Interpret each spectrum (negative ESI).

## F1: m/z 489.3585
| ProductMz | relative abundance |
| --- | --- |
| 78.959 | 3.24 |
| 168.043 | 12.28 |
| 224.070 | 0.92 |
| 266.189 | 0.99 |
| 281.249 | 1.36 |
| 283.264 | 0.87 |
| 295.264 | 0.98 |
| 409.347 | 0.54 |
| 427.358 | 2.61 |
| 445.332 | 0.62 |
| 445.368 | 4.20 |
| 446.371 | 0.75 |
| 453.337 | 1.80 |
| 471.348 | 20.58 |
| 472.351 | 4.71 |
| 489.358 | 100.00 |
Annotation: Ion formula C30H49O5-; adduct and structure open. Estimated probability 0.99. Energy setting: 30.

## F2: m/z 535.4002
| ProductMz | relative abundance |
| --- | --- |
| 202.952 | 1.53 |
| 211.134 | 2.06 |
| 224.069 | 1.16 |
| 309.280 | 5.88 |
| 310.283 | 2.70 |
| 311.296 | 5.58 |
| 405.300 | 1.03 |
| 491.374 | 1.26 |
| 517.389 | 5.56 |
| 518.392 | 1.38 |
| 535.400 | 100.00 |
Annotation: Best ion formula, uncertain: C32H55O6-. Estimated probability 0.75. Energy setting: 25.
Structure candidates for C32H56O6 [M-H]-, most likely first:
- CC(CCC(=O)OCCCCCCCCO)C1CCC2C3C(O)CC4CC(O)CCC4(C)C3CC(O)C12C: 0.09
- CC(CCC(=O)OCCOCCOCCOCCO)C1CCC2C3CCC4CCCCC4(C)C3CCC12C (in silico): 0.03
- something else: 0.88

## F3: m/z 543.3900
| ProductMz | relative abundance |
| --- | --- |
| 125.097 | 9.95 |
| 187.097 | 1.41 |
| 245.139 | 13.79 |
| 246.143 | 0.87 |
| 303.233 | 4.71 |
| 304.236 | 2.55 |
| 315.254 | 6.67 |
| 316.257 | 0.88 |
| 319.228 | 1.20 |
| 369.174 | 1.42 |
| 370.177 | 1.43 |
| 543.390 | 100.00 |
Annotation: C30H55O8-; most likely C30H56O8 as [M-H]-. No structure assigned. Estimated probability 0.94. Energy setting: 20.

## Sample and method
Organism listed for the study: Homo sapiens
Dataset: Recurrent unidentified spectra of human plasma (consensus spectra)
